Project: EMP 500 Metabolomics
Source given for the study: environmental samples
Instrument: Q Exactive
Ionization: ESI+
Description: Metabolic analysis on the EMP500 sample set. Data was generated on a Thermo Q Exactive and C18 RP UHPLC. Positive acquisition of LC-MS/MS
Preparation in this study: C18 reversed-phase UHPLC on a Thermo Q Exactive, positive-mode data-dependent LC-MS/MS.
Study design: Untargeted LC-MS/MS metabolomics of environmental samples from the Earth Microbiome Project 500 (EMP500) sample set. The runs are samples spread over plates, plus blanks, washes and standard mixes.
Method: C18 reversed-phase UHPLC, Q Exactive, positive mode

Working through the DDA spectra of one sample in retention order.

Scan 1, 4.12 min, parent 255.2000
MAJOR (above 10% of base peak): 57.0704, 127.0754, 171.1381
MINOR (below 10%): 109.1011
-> Unassigned.

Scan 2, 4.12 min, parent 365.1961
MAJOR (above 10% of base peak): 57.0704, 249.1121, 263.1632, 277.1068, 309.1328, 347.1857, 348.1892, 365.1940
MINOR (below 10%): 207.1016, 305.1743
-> Likely formula C20H28O6 ([M+H]+, ion C20H29O6+).
Annotated peaks: 365.1940 precursor | 347.1857 C20H27O5+ | 309.1328 C16H21O6+ | 305.1743 C18H25O4+ | 277.1068 C15H17O5+ | 263.1632 C16H23O3+ | 249.1121 C14H17O4+ | 207.1016 C12H15O3+ | 57.0704 C4H9+

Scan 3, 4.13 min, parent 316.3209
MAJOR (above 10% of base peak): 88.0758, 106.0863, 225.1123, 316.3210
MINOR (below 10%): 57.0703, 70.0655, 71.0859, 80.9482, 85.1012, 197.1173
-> Composition C19H42NO2+; not identified further.
Annotated peaks: 316.3210 precursor | 85.1012 C6H13+ | 71.0859 C5H11+ | 57.0703 C4H9+

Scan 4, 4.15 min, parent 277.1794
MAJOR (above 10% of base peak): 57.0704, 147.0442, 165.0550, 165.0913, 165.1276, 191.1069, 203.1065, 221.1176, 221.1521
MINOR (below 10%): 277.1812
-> Composition C17H25O3+; not identified further. Class: Cinnamic acids and derivatives.
Annotated peaks: 277.1812 precursor | 221.1176 C13H17O3+ | 203.1065 C13H15O2+ | 191.1069 C12H15O2+ | 165.1276 C11H17O+ | 165.0913 C10H13O2+ | 165.0550 C9H9O3+ | 147.0442 C9H7O2+ | 57.0704 C4H9+

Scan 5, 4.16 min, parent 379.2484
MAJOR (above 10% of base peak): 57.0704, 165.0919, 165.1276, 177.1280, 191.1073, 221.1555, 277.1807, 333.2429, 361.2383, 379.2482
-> Composition C22H35O5+; not identified further.
Annotated peaks: 379.2482 precursor | 361.2383 C22H33O4+ | 333.2429 C21H33O3+ | 277.1807 C17H25O3+ | 191.1073 C12H15O2+ | 177.1280 C12H17O+ | 165.1276 C11H17O+ | 165.0919 C10H13O2+ | 57.0704 C4H9+

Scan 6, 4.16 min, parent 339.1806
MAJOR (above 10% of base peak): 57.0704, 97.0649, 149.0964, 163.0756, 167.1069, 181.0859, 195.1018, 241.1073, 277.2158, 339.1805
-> Composition C18H27O6+; not identified further.
Annotated peaks: 339.1805 precursor | 241.1073 C12H17O5+ | 195.1018 C11H15O3+ | 181.0859 C10H13O3+ | 167.1069 C10H15O2+ | 163.0756 C10H11O2+ | 149.0964 C10H13O+ | 97.0649 C6H9O+ | 57.0704 C4H9+

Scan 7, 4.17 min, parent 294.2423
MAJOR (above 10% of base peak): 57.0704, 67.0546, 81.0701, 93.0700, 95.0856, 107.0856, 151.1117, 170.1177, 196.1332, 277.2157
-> Composition C18H32NO2+; not identified further.
Annotated peaks: 277.2157 C18H29O2+ | 196.1332 C11H18NO2+ | 170.1177 C9H16NO2+ | 151.1117 C10H15O+ | 107.0856 C8H11+ | 95.0856 C7H11+ | 93.0700 C7H9+ | 81.0701 C6H9+ | 67.0546 C5H7+ | 57.0704 C4H9+

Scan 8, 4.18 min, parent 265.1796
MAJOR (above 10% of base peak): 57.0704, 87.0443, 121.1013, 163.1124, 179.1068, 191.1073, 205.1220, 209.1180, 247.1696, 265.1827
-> No annotation.

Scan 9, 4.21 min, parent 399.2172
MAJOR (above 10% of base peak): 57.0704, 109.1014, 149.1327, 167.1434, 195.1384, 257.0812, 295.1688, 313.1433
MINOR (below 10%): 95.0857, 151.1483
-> Composition C24H31O5+; not identified further.
Annotated peaks: 313.1433 C19H21O4+ | 295.1688 C20H23O2+ | 257.0812 C15H13O4+ | 195.1384 C12H19O2+ | 167.1434 C11H19O+ | 151.1483 C11H19+ | 149.1327 C11H17+ | 109.1014 C8H13+ | 95.0857 C7H11+ | 57.0704 C4H9+

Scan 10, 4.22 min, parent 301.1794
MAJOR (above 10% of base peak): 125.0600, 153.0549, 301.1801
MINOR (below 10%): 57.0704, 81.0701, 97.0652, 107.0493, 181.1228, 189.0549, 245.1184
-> Composition C19H25O3+; not identified further.
Annotated peaks: 301.1801 precursor | 245.1184 C15H17O3+ | 189.0549 C11H9O3+ | 181.1228 C11H17O2+ | 153.0549 C8H9O3+ | 125.0600 C7H9O2+ | 107.0493 C7H7O+ | 97.0652 C6H9O+ | 81.0701 C6H9+ | 57.0704 C4H9+

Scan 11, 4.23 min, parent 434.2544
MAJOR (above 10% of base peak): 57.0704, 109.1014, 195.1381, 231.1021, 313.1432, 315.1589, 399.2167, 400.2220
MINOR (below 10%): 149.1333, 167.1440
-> Likely formula C24H32O6 ([M+NH4]+, ion C24H36NO6+).
Annotated peaks: 399.2167 C24H31O5+ | 315.1589 C19H23O4+ | 231.1021 C14H15O3+ | 195.1381 C12H19O2+ | 167.1440 C11H19O+ | 149.1333 C11H17+ | 109.1014 C8H13+ | 57.0704 C4H9+

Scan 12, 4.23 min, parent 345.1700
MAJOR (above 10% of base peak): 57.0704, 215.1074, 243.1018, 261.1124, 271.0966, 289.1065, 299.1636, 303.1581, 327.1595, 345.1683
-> Composition C20H25O5+; not identified further.
Annotated peaks: 345.1683 precursor | 327.1595 C20H23O4+ | 303.1581 C18H23O4+ | 299.1636 C19H23O3+ | 289.1065 C16H17O5+ | 271.0966 C16H15O4+ | 261.1124 C15H17O4+ | 243.1018 C15H15O3+ | 215.1074 C14H15O2+ | 57.0704 C4H9+

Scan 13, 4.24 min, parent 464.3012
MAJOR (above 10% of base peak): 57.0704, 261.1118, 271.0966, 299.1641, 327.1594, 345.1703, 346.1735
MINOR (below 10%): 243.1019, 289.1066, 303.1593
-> Not annotated.

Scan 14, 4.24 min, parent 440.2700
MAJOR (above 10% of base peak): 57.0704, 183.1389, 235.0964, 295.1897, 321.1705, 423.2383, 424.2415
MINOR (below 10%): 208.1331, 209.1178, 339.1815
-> Not annotated.

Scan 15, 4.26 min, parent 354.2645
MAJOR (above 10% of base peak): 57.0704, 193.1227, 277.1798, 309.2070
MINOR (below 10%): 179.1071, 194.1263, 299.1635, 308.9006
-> Likely formula C20H32O4 ([M+NH4]+, ion C20H36NO4+).
Annotated peaks: 309.2070 C18H29O4+ | 277.1798 C17H25O3+ | 193.1227 C12H17O2+ | 179.1071 C11H15O2+ | 57.0704 C4H9+

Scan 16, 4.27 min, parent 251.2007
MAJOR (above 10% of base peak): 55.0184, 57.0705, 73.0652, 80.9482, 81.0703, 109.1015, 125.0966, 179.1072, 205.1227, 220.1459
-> Composition C16H27O2+; not identified further.
Annotated peaks: 179.1072 C11H15O2+ | 125.0966 C8H13O+ | 109.1015 C8H13+ | 81.0703 C6H9+ | 73.0652 C4H9O+ | 57.0705 C4H9+ | 55.0184 C3H3O+

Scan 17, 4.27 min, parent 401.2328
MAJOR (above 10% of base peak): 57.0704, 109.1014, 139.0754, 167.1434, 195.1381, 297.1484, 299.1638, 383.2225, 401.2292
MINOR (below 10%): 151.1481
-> Composition C24H33O5+; not identified further.
Annotated peaks: 401.2292 precursor | 383.2225 C24H31O4+ | 299.1638 C19H23O3+ | 297.1484 C19H21O3+ | 195.1381 C12H19O2+ | 167.1434 C11H19O+ | 151.1481 C11H19+ | 139.0754 C8H11O2+ | 109.1014 C8H13+ | 57.0704 C4H9+

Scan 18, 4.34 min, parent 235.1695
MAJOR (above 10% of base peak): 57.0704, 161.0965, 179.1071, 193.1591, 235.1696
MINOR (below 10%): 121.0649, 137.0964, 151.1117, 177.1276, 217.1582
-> Composition C15H23O2+; not identified further.
Annotated peaks: 235.1696 precursor | 217.1582 C15H21O+ | 193.1591 C13H21O+ | 179.1071 C11H15O2+ | 177.1276 C12H17O+ | 161.0965 C11H13O+ | 151.1117 C10H15O+ | 137.0964 C9H13O+ | 121.0649 C8H9O+ | 57.0704 C4H9+

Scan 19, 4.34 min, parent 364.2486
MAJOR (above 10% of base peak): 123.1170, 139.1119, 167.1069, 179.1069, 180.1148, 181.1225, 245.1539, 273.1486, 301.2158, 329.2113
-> Composition C21H34NO4+; not identified further.
Annotated peaks: 329.2113 C21H29O3+ | 301.2158 C20H29O2+ | 245.1539 C16H21O2+ | 181.1225 C11H17O2+ | 180.1148 C11H16O2+• | 179.1069 C11H15O2+ | 167.1069 C10H15O2+ | 139.1119 C9H15O+ | 123.1170 C9H15+

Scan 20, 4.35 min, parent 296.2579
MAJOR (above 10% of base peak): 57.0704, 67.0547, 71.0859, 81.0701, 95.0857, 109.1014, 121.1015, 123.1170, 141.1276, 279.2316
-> Composition C18H34NO2+; not identified further.
Annotated peaks: 279.2316 C18H31O2+ | 141.1276 C9H17O+ | 123.1170 C9H15+ | 121.1015 C9H13+ | 109.1014 C8H13+ | 95.0857 C7H11+ | 81.0701 C6H9+ | 71.0859 C5H11+ | 67.0547 C5H7+ | 57.0704 C4H9+
